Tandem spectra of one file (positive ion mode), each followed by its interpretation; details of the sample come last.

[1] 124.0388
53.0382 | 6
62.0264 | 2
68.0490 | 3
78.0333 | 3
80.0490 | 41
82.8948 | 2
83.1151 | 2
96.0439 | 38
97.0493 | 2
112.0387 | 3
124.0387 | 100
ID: Neutral formula C6H5NO2 ([M+H]+); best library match nicotinic acid, SMILES O=C(O)c1cccnc1. Alternative with the same formula: Isonicotinic acid (O=C(O)c1ccncc1). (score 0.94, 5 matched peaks). Retention time: 176 s. CE 35.
Peak formulas, by exact mass: 124.0387 C6H6NO2+ (precursor) | 96.0439 C5H6NO+ | 80.0490 C5H6N+ | 78.0333 C5H4N+ | 68.0490 C4H6N+ | 53.0382 C4H5+

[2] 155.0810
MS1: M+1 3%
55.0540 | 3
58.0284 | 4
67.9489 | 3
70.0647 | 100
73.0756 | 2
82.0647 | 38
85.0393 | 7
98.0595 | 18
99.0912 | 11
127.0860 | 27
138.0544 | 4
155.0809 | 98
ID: Composition C7H11N2O2+; not identified further. Retention time: 178 s. CE 35.
Peak formulas, by exact mass: 155.0809 C7H11N2O2+ (precursor) | 138.0544 C7H8NO2+ | 127.0860 C6H11N2O+ | 99.0912 C5H11N2+ | 98.0595 C5H8NO+ | 85.0393 C3H5N2O+ | 82.0647 C5H8N+ | 70.0647 C4H8N+ | 58.0284 C2H4NO+

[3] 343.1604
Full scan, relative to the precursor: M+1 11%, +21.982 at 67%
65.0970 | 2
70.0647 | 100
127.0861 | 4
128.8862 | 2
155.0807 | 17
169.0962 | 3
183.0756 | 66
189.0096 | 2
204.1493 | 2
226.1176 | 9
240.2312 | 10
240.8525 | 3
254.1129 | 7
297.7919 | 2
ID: Composition C14H23N4O6+; not identified further. Retention time: 178 s. CE 35.
Peak formulas, by exact mass: 254.1129 C11H16N3O4+ | 226.1176 C10H16N3O3+ | 183.0756 C8H11N2O3+ | 155.0807 C7H11N2O2+ | 70.0647 C4H8N+

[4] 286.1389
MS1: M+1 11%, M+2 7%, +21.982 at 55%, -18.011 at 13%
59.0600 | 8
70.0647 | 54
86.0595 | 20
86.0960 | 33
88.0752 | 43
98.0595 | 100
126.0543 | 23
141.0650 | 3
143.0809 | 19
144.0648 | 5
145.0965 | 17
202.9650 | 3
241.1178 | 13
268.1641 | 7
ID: Best ion formula, uncertain: C12H20N3O5+. Retention time: 178 s. CE 35.
Peak formulas, by exact mass: 241.1178 C11H17N2O4+ | 145.0965 C6H13N2O2+ | 144.0648 C6H10NO3+ | 143.0809 C6H11N2O2+ | 126.0543 C6H8NO2+ | 98.0595 C5H8NO+ | 88.0752 C4H10NO+ | 86.0960 C5H12N+ | 86.0595 C4H8NO+ | 70.0647 C4H8N+ | 59.0600 C2H7N2+
Possible structures for C12H19N3O5 [M+H]+ (probability): Glycyl-prolyl-hydroxyproline, NCC(=O)N1CCCC1C(=O)N1CC(O)CC1C(=O)O: 0.10 | NCC(=O)N1CC(O)CC1C(=O)N1CCCC1C(=O)O: 0.03 | not listed: 0.87

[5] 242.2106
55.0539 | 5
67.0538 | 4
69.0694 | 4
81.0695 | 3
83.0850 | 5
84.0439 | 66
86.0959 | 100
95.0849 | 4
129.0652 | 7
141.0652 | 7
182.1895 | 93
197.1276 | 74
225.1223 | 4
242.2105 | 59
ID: Composition C14H28NO2+; not identified further. Retention time: 181 s. CE 35.
Peak formulas, by exact mass: 242.2105 C14H28NO2+ (precursor) | 182.1895 C12H24N+ | 86.0959 C5H12N+ | 84.0439 C4H6NO+ | 83.0850 C6H11+ | 69.0694 C5H9+ | 67.0538 C5H7+ | 55.0539 C4H7+

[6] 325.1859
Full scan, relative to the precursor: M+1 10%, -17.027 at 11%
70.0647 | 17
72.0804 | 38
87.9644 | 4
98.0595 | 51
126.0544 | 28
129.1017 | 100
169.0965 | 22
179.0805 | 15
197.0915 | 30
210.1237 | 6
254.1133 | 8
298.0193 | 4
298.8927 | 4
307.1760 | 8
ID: Likely formula C15H24N4O4 ([M+H]+, ion C15H25N4O4+). Retention time: 185 s. CE 35.
Peak formulas, by exact mass: 197.0915 C9H13N2O3+ | 179.0805 C9H11N2O2+ | 169.0965 C8H13N2O2+ | 129.1017 C6H13N2O+ | 126.0544 C6H8NO2+ | 98.0595 C5H8NO+ | 72.0804 C4H10N+ | 70.0647 C4H8N+
Possible structures for C15H24N4O4 [M+H]+ (probability): CC(NC(=O)C1CCCN1C=O)C(=O)NCC(=O)N1CCCC1 (in silico): 0.16 | not listed: 0.84

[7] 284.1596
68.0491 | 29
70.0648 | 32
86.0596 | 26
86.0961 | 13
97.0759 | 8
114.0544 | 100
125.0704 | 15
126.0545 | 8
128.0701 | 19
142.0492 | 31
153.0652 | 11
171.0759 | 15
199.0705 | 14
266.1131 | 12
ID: Composition C13H22N3O4+; not identified further. Another ion of the same compound would help confirm this. Retention time: 186 s. CE 35.
Peak formulas, by exact mass: 199.0705 C8H11N2O4+ | 171.0759 C7H11N2O3+ | 153.0652 C7H9N2O2+ | 142.0492 C6H8NO3+ | 128.0701 C6H10NO2+ | 126.0545 C6H8NO2+ | 125.0704 C6H9N2O+ | 114.0544 C5H8NO2+ | 97.0759 C5H9N2+ | 86.0961 C5H12N+ | 86.0596 C4H8NO+ | 70.0648 C4H8N+ | 68.0491 C4H6N+

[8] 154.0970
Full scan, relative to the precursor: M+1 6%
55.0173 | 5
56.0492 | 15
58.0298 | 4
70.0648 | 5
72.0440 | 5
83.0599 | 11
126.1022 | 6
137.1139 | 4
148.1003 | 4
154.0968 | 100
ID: Composition C7H12N3O+; not identified further. Retention time: 186 s. CE 35.
Peak formulas, by exact mass: 154.0968 C7H12N3O+ (precursor) | 126.1022 C6H12N3+ | 83.0599 C4H7N2+ | 72.0440 C3H6NO+ | 70.0648 C4H8N+ | 56.0492 C3H6N+ | 55.0173 C3H3O+

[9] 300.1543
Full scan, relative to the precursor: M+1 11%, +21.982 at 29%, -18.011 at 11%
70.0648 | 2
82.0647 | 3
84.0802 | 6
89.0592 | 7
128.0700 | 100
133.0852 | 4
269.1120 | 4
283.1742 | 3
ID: Likely formula C13H21N3O5 ([M+H]+, ion C13H22N3O5+). Retention time: 187 s. CE 35.
Peak formulas, by exact mass: 269.1120 C12H17N2O5+ | 133.0852 C6H13O3+ | 128.0700 C6H10NO2+ | 89.0592 C4H9O2+ | 84.0802 C5H10N+

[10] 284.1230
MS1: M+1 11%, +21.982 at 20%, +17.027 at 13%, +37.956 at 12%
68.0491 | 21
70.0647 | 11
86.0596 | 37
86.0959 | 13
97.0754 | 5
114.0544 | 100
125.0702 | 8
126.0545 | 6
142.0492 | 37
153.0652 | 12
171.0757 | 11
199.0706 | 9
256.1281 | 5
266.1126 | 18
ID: Composition C12H18N3O5+; not identified further. Class: Carboxylic acids and derivatives. Retention time: 187 s. CE 35.
Peak formulas, by exact mass: 266.1126 C12H16N3O4+ | 256.1281 C11H18N3O4+ | 199.0706 C8H11N2O4+ | 171.0757 C7H11N2O3+ | 153.0652 C7H9N2O2+ | 142.0492 C6H8NO3+ | 126.0545 C6H8NO2+ | 125.0702 C6H9N2O+ | 114.0544 C5H8NO2+ | 97.0754 C5H9N2+ | 86.0959 C5H12N+ | 86.0596 C4H8NO+ | 70.0647 C4H8N+ | 68.0491 C4H6N+

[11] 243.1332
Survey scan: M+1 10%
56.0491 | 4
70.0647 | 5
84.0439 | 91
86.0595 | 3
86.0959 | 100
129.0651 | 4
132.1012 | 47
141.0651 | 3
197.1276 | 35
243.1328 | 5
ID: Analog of Pyroglutamylvaline (CC(C)C(NC(=O)C1CCC(=O)N1)C(=O)O); mass difference +14.0157, +CH2. So [M+H]+ of C11H18N2O4. Most simply one more CH2 (methylated form or homolog), position undetermined. The formula is firmer than the structure. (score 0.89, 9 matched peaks). Retention time: 188 s. CE 35.
Peak formulas, by exact mass: 243.1328 C11H19N2O4+ (precursor) | 197.1276 C10H17N2O2+ | 132.1012 C6H14NO2+ | 129.0651 C5H9N2O2+ | 86.0959 C5H12N+ | 84.0439 C4H6NO+ | 70.0647 C4H8N+ | 56.0491 C3H6N+

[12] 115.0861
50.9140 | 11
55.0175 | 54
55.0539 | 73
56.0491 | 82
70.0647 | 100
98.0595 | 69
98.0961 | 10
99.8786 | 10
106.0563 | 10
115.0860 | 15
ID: Likely formula C5H10N2O ([M+H]+, ion C5H11N2O+). Retention time: 189 s. CE 35.
Peak formulas, by exact mass: 115.0860 C5H11N2O+ (precursor) | 98.0595 C5H8NO+ | 70.0647 C4H8N+ | 56.0491 C3H6N+ | 55.0539 C4H7+ | 55.0175 C3H3O+
Possible structures for C5H10N2O [M+H]+ (probability): 6-aminopiperidin-2-one, NC1CCCC(=O)N1: 0.06 | 5-(aminomethyl)pyrrolidin-2-one, NCC1CCC(=O)N1: 0.04 | 5-aminopiperidin-2-one, NC1CCC(=O)NC1: 0.04 | not listed: 0.86

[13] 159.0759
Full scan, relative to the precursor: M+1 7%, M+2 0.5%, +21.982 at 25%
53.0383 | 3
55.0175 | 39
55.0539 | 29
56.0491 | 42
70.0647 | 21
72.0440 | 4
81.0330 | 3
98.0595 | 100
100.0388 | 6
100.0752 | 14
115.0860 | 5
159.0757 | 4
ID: Composition C6H11N2O3+; not identified further. Retention time: 189 s. CE 35.
Peak formulas, by exact mass: 159.0757 C6H11N2O3+ (precursor) | 115.0860 C5H11N2O+ | 100.0752 C5H10NO+ | 100.0388 C4H6NO2+ | 98.0595 C5H8NO+ | 70.0647 C4H8N+ | 56.0491 C3H6N+ | 55.0539 C4H7+ | 55.0175 C3H3O+

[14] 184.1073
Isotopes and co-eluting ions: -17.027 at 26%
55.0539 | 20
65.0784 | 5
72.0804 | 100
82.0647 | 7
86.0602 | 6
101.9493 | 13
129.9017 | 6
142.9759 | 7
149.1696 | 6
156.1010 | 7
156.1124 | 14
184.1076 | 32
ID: Composition C8H14N3O2+; not identified further. Retention time: 190 s. CE 35.
Peak formulas, by exact mass: 184.1076 C8H14N3O2+ (precursor) | 156.1124 C7H14N3O+ | 86.0602 C4H8NO+ | 82.0647 C5H8N+ | 72.0804 C4H10N+ | 55.0539 C4H7+

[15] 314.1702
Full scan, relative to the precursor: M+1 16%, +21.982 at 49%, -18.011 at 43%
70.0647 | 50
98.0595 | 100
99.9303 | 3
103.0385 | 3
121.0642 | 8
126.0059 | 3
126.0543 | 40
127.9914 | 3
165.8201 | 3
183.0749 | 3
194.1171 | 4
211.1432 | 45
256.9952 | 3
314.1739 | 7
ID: Likely formula C14H23N3O5 ([M+H]+, ion C14H24N3O5+). Retention time: 190 s. CE 35.
Peak formulas, by exact mass: 211.1432 C11H19N2O2+ | 194.1171 C11H16NO2+ | 126.0543 C6H8NO2+ | 121.0642 C8H9O+ | 98.0595 C5H8NO+ | 70.0647 C4H8N+
Possible structures for C14H23N3O5 [M+H]+ (probability): CC(C)CC(NC(=O)C1CCCN1C=O)C(=O)NCC(=O)O (in silico): 0.08 | CCC(C)C(NC(=O)C1CCCN1C=O)C(=O)NCC(=O)O (in silico): 0.08 | not listed: 0.84

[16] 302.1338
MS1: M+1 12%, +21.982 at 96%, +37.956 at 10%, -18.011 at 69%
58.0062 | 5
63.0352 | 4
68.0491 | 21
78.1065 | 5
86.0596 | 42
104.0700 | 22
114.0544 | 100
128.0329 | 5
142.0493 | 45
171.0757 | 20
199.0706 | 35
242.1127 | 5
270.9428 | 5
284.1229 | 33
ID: Likely formula C12H19N3O6 ([M+H]+, ion C12H20N3O6+). Class: Carboxylic acids and derivatives. Retention time: 190 s. CE 35.
Peak formulas, by exact mass: 284.1229 C12H18N3O5+ | 242.1127 C10H16N3O4+ | 199.0706 C8H11N2O4+ | 171.0757 C7H11N2O3+ | 142.0493 C6H8NO3+ | 128.0329 C5H6NO3+ | 114.0544 C5H8NO2+ | 104.0700 C4H10NO2+ | 86.0596 C4H8NO+ | 68.0491 C4H6N+

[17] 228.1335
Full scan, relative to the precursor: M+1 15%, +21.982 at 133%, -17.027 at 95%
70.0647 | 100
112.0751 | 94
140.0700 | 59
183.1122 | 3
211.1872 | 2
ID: Likely formula C10H17N3O3 ([M+H]+, ion C10H18N3O3+). Retention time: 195 s. CE 35.
Peak formulas, by exact mass: 140.0700 C7H10NO2+ | 112.0751 C6H10NO+ | 70.0647 C4H8N+
Possible structures for C10H17N3O3 [M+H]+ (probability): CC(=O)N1CCCC1C(=O)NC(C)C(N)=O (in silico): 0.16 | not listed: 0.84

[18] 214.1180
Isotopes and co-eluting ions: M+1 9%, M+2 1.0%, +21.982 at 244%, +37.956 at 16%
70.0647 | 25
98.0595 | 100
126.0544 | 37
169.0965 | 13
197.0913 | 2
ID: Likely formula C9H15N3O3 ([M+H]+, ion C9H16N3O3+). Retention time: 195 s. CE 35.
Peak formulas, by exact mass: 169.0965 C8H13N2O2+ | 126.0544 C6H8NO2+ | 98.0595 C5H8NO+ | 70.0647 C4H8N+
Possible structures for C9H15N3O3 [M+H]+ (probability): CC(NC(=O)C1CCCN1C=O)C(N)=O (in silico): 0.13 | 2-[[2-(2-oxopyrrolidin-1-yl)acetyl]amino]propanamide, CC(NC(=O)CN1CCCC1=O)C(N)=O: 0.08 | not listed: 0.79

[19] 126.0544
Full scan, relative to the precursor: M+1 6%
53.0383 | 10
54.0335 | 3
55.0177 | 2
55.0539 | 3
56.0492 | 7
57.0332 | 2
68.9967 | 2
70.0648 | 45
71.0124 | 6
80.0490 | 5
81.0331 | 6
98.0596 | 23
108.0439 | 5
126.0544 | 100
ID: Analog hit: 4-Methylcatechol | Cc1ccc(O)c(O)c1 | [M+H]+ | delta +0.9952 | +N -CH. That gives C6H7NO2 ([M+H]+). The formula is firmer than the structure. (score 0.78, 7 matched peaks) May be an in-source fragment of scan 18. Retention time: 197 s. CE 35.
Peak formulas, by exact mass: 126.0544 C6H8NO2+ (precursor) | 108.0439 C6H6NO+ | 98.0596 C5H8NO+ | 80.0490 C5H6N+ | 70.0648 C4H8N+ | 68.9967 C3HO2+ | 56.0492 C3H6N+ | 55.0539 C4H7+ | 55.0177 C3H3O+ | 54.0335 C3H4N+ | 53.0383 C4H5+

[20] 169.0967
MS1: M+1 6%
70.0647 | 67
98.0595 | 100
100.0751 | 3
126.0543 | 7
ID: Composition C8H13N2O2+; not identified further. Retention time: 197 s. CE 35.
Peak formulas, by exact mass: 126.0543 C6H8NO2+ | 98.0595 C5H8NO+ | 70.0647 C4H8N+

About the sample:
Organism: Homo sapiens
MS platform: Obitrap ID-X Tribrid
Time: 790 days post-mortem
Decomposition stage: Skeletonised
Method: HILIC, positive ESI, metabolomics
Material: tibial bone
Clinical group: deceased body donor
Title: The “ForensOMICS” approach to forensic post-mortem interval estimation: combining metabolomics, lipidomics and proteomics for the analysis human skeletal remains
